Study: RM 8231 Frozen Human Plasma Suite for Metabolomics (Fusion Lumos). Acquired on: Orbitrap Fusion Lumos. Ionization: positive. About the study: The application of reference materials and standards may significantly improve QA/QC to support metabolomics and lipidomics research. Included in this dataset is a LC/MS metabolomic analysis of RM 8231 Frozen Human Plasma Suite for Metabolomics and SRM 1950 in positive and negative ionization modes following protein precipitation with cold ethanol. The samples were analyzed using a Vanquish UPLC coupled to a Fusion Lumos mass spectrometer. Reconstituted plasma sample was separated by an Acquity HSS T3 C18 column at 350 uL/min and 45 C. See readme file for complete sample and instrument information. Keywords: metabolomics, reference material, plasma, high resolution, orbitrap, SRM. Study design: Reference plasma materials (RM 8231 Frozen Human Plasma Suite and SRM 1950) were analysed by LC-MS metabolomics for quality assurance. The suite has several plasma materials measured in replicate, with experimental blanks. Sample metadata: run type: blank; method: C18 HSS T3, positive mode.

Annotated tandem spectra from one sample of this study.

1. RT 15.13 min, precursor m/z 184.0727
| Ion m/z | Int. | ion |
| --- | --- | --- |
| 60.0803 | 21 | C3H10N+ |
| 71.0724 | 15 |  |
| 86.0958 | 100 | C5H12N+ (H3PO4 lost) |
| 98.9835 | 25 | H4O4P+ (C5H11N lost) |
| 104.1062 | 5 | C5H14NO+ (HPO3 lost) |
| 124.9991 | 85 | C2H6O4P+ (C3H9N lost) |
| 169.1002 | 6 |  |
| 184.0727 | 58 | C5H15NO4P+ (precursor) |
Interpretation: Composition C5H15NO4P+; not identified further. Possibly formed in the source. Estimated probability 1.00.

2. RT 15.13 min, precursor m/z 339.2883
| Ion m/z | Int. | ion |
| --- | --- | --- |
| 55.0538 | 69 | C4H7+ |
| 57.0331 | 52 | C3H5O+ |
| 57.0695 | 46 | C4H9+ |
| 67.0537 | 43 | C5H7+ |
| 69.0694 | 100 | C5H9+ |
| 81.0693 | 47 | C6H9+ |
| 83.0849 | 75 | C6H11+ |
| 95.0849 | 54 | C7H11+ |
| 97.1004 | 47 | C7H13+ |
| 339.2883 | 74 | C21H39O3+ (precursor) |
Interpretation: Composition C21H39O3+; not identified further. Likely class: Glycerolipids. Estimated probability 1.00.

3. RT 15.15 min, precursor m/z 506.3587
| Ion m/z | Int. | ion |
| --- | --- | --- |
| 57.0694 | 10 | C4H9+ |
| 71.0723 | 7 |  |
| 71.0848 | 8 | C5H11+ |
| 86.0956 | 100 | C5H12N+ |
| 124.9989 | 26 | C2H6O4P+ |
| 163.0143 | 37 | C5H8O4P+ |
| 181.0250 | 7 | C5H10O5P+ |
| 184.0722 | 11 | C5H15NO4P+ |
| 447.2854 | 16 |  |
| 506.3589 | 98 | C26H53NO6P+ (precursor) |
Interpretation: Composition C26H53NO6P+; not identified further. Likely class: Glycerophospholipids. Estimated probability 1.00.

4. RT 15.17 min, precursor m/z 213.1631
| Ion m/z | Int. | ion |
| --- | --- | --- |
| 84.9590 | 18 |  |
| 129.0691 | 18 | C10H9+ (C6H12 lost) |
| 142.0768 | 28 | C11H10+• |
| 143.0848 | 50 | C11H11+ (C5H10 lost) |
| 156.0925 | 23 | C12H12+• |
| 157.1004 | 100 | C12H13+ (C4H8 lost) |
| 171.1160 | 52 | C13H15+ (C3H6 lost) |
| 183.1162 | 20 | C14H15+ (C2H6 lost) |
| 198.1395 | 20 | C15H18+• |
| 213.1633 | 97 | C16H21+ (precursor) |
Interpretation: Composition C16H21+; not identified further. Estimated probability 1.00.

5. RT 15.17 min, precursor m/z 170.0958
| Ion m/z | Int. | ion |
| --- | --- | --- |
| 65.0378 | 6 | C5H5+ |
| 92.0485 | 42 | C6H6N+ (C6H6 lost) |
| 93.0564 | 87 | C6H7N+• |
| 96.0799 | 4 |  |
| 110.0700 | 4 |  |
| 115.0530 | 3 |  |
| 124.0747 | 4 |  |
| 153.0688 | 6 | C12H9+ (NH3 lost) |
| 155.0839 | 31 |  |
| 170.0952 | 100 | C12H12N+ (precursor) |
Interpretation: Composition C12H12N+; not identified further. Estimated probability 1.00.

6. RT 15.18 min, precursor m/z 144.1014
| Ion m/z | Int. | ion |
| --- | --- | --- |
| 56.0491 | 59 | C3H6N+ (C4H8O2 lost) |
| 69.0693 | 88 | C5H9+ (C2H5NO2 lost) |
| 70.0645 | 41 | C4H8N+ (C3H6O2 lost) |
| 84.0437 | 22 | C4H6NO+ (C3H8O lost) |
| 86.0957 | 22 | C5H12N+ (C2H2O2 lost) |
| 88.0386 | 100 | C3H6NO2+ (C4H8 lost) |
| 98.0592 | 37 | C5H8NO+ (C2H6O lost) |
| 98.0956 | 68 | C6H12N+ (CH2O2 lost) |
| 115.0534 | 25 |  |
| 129.0683 | 36 |  |
Interpretation: Composition C7H14NO2+; not identified further. Estimated probability 0.99.

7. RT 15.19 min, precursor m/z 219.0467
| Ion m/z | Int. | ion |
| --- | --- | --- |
| 77.0380 | 24 | C6H5+ phenyl |
| 79.0536 | 7 | C6H7+ (*c1ccccc1) |
| 93.0692 | 9 |  |
| 95.0484 | 100 | C6H7O+ |
| 105.0439 | 41 |  |
| 107.0847 | 8 |  |
| 121.1006 | 10 |  |
| 140.9995 | 31 | C6H5O2S+ (*S(=O)(=O)c1ccccc1) |
| 203.1421 | 19 |  |
| 219.0465 | 11 | C12H11O2S+ (precursor) |
Interpretation: C12H10O2S, seen as [M+H]+; assigned to Diphenylsulfone, O=S(=O)(c1ccccc1)c1ccccc1. Likely class: Benzene and substituted derivatives. Estimated probability 0.94.
Possible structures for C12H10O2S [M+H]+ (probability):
  Diphenylsulfone, O=S(=O)(c1ccccc1)c1ccccc1 94%
  none of these 6%

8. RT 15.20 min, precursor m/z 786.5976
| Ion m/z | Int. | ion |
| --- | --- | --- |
| 60.0803 | 3 |  |
| 86.0957 | 15 | C5H12N+ |
| 87.0991 | 3 |  |
| 124.9991 | 8 | C2H6O4P+ |
| 184.0726 | 100 | C5H15NO4P+ |
| 185.0759 | 24 |  |
| 186.0771 | 9 |  |
Interpretation: Lipid: PC 36:2 (C44H84NO8P, [M+H]+).

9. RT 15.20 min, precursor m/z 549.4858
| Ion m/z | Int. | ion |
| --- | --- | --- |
| 57.0693 | 100 | C4H9+ |
| 67.0536 | 51 | C5H7+ |
| 69.0692 | 66 | C5H9+ |
| 71.0848 | 68 | C5H11+ |
| 81.0690 | 78 | C6H9+ |
| 83.0847 | 62 | C6H11+ |
| 85.1003 | 43 | C6H13+ |
| 95.0846 | 94 | C7H11+ |
| 109.1002 | 45 | C8H13+ |
| 549.4855 | 81 | C35H65O4+ (precursor) |
Interpretation: Composition C35H65O4+; not identified further. Likely class: Glycerolipids. Estimated probability 1.00.

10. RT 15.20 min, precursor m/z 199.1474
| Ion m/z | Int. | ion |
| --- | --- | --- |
| 104.9474 | 23 |  |
| 106.9630 | 22 |  |
| 142.0769 | 24 | C11H10+• |
| 143.0847 | 31 | C11H11+ (C4H8 lost) |
| 156.0923 | 18 | C12H12+• |
| 157.1003 | 48 | C12H13+ (C3H6 lost) |
| 169.1003 | 25 | C13H13+ (C2H6 lost) |
| 171.1160 | 26 | C13H15+ (C2H4 lost) |
| 184.1236 | 30 | C14H16+• |
| 199.1472 | 100 | C15H19+ (precursor) |
Interpretation: Composition C15H19+; not identified further. Estimated probability 1.00.

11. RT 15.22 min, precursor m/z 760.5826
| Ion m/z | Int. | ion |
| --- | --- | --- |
| 60.0806 | 3 |  |
| 86.0958 | 13 | C5H12N+ |
| 87.0992 | 3 |  |
| 124.9990 | 8 | C2H6O4P+ |
| 184.0726 | 100 | C5H15NO4P+ |
| 185.0759 | 24 |  |
| 186.0772 | 10 |  |
| 343.1950 | 5 |  |
Interpretation: Fragments are those of a phosphatidylcholine. Mass fits PC 34:1, C42H82NO8P, as [M+H]+. Only the total of carbons and double bonds is known.

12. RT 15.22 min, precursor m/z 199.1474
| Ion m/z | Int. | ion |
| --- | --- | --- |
| 81.0692 | 19 | C6H9+ |
| 105.0691 | 20 | C8H9+ (C7H10 lost) |
| 106.9428 | 19 |  |
| 108.9586 | 29 |  |
| 119.0849 | 25 | C9H11+ (C6H8 lost) |
| 131.0848 | 36 | C10H11+ (C5H8 lost) |
| 145.1005 | 100 | C11H13+ (C4H6 lost) |
| 159.1161 | 80 | C12H15+ (C3H4 lost) |
| 171.1160 | 25 | C13H15+ (C2H4 lost) |
| 186.1393 | 21 | C14H18+• |
Interpretation: Composition C15H19+; not identified further. Estimated probability 1.00.

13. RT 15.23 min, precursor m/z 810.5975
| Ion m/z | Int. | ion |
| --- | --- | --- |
| 60.0803 | 4 |  |
| 86.0957 | 15 | C5H12N+ |
| 87.0991 | 3 |  |
| 124.9990 | 7 | C2H6O4P+ |
| 184.0726 | 100 | C5H15NO4P+ |
| 185.0758 | 23 |  |
| 186.0770 | 8 |  |
Interpretation: Level 3: PC 38:4 | C46H84NO8P | [M+H]+.

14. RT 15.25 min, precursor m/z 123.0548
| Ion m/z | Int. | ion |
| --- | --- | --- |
| 53.0382 | 8 | C4H5+ (C2H2N2O lost) |
| 59.9298 | 9 |  |
| 60.9376 | 10 |  |
| 78.0332 | 6 | C5H4N+ (CH3NO lost) |
| 78.9481 | 5 |  |
| 80.0489 | 91 | C5H6N+ (HNCO lost) |
| 96.0437 | 24 | C5H6NO+ (HCN lost) |
| 106.9428 | 7 |  |
| 108.9585 | 5 |  |
| 123.0545 | 100 | C6H7N2O+ (precursor) |
Interpretation: C6H6N2O, seen as [M+H]+; assigned to Nicotinamide, NC(=O)c1cccnc1. Likely class: Pyridines and derivatives. Estimated probability 0.97.
Possible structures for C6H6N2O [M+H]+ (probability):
  Nicotinamide, NC(=O)c1cccnc1 97%
  none of these 3%

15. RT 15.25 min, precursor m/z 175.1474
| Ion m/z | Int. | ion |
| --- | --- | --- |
| 55.0538 | 16 | C4H7+ |
| 81.0692 | 15 | C6H9+ (C7H10 lost) |
| 91.0536 | 25 | C7H7+ (C6H12 lost) |
| 98.9587 | 19 |  |
| 105.0692 | 42 | C8H9+ (C5H10 lost) |
| 119.0848 | 77 | C9H11+ (C4H8 lost) |
| 133.1004 | 67 | C10H13+ (C3H6 lost) |
| 145.1005 | 26 | C11H13+ (C2H6 lost) |
| 147.1162 | 37 | C11H15+ (C2H4 lost) |
| 175.1474 | 100 | C13H19+ (precursor) |
Interpretation: Composition C13H19+; not identified further. Estimated probability 1.00.
Possible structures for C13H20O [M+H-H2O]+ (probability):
  2,5,5-trimethyl-1,3,6,7-tetrahydronaphthalen-2-ol, CC1(O)CC=C2C(=CCCC2(C)C)C1 12%
  CC1=CC2=CC(O)CC(C)(C)C2CC1 (in silico) 3%
  none of these 85%

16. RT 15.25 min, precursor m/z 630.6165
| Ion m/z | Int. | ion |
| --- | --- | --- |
| 57.0694 | 13 | C4H9+ |
| 67.0536 | 12 | C5H7+ |
| 71.0849 | 10 | C5H11+ |
| 81.0692 | 12 | C6H9+ |
| 83.0848 | 6 | C6H11+ |
| 93.0691 | 10 | C7H9+ |
| 95.0848 | 12 | C7H11+ |
| 252.2675 | 10 | C17H34N+ |
| 264.2676 | 100 |  |
| 282.2778 | 12 | C18H36NO+ |
Interpretation: Fragments are those of a ceramide. Mass fits Cer 18:1;O2/24:1, C42H81NO3, as [M+H-H2O]+.

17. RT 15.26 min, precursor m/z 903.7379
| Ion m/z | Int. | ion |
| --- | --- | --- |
| 67.0536 | 78 | C5H7+ |
| 69.0692 | 49 | C5H9+ |
| 81.0691 | 88 | C6H9+ |
| 83.0848 | 32 | C6H11+ |
| 93.0691 | 38 | C7H9+ |
| 95.0847 | 84 | C7H11+ |
| 109.1002 | 44 | C8H13+ |
| 621.4832 | 47 | C41H65O4+ |
| 623.4996 | 46 | C41H67O4+ |
| 903.7382 | 100 | C57H100NaO6+ (precursor) |
Interpretation: C57H100NaO6+; most likely C57H100O6 as [M+Na]+. No structure assigned. Likely class: Glycerolipids. Estimated probability 0.90.

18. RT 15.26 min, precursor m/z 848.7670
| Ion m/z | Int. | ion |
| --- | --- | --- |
| 57.0695 | 75 | C4H9+ |
| 67.0537 | 52 | C5H7+ |
| 69.0693 | 65 | C5H9+ |
| 71.0849 | 62 | C5H11+ |
| 81.0692 | 87 | C6H9+ |
| 83.0849 | 60 | C6H11+ |
| 95.0848 | 100 | C7H11+ |
| 109.1004 | 54 | C8H13+ |
| 549.4864 | 63 |  |
| 575.5021 | 63 |  |
Interpretation: The ion is best explained as C53H102NO6+.

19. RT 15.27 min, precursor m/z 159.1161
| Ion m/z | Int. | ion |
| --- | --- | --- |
| 91.0536 | 20 | C7H7+ (C5H8 lost) |
| 105.0692 | 35 | C8H9+ (C4H6 lost) |
| 115.0535 | 10 | C9H7+ (C3H8 lost) |
| 117.0692 | 25 | C9H9+ (C3H6 lost) |
| 119.0848 | 22 | C9H11+ (C3H4 lost) |
| 129.0692 | 51 | C10H9+ (C2H6 lost) |
| 131.0849 | 48 | C10H11+ (C2H4 lost) |
| 144.0563 | 13 |  |
| 144.0925 | 51 | C11H12+• |
| 159.1162 | 100 | C12H15+ (precursor) |
Interpretation: Composition C12H15+; not identified further. Estimated probability 1.00.

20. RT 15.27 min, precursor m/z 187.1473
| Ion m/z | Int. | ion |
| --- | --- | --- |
| 81.0693 | 17 | C6H9+ |
| 91.0536 | 20 | C7H7+ (C7H12 lost) |
| 105.0691 | 24 | C8H9+ (C6H10 lost) |
| 131.0847 | 32 | C10H11+ (C4H8 lost) |
| 143.0846 | 21 | C11H11+ (C3H8 lost) |
| 145.1004 | 100 | C11H13+ (C3H6 lost) |
| 157.1001 | 23 | C12H13+ (C2H6 lost) |
| 159.1159 | 23 | C12H15+ (C2H4 lost) |
| 172.1236 | 20 | C13H16+• |
| 187.1472 | 67 | C14H19+ (precursor) |
Interpretation: Composition C14H19+; not identified further. Estimated probability 1.00.
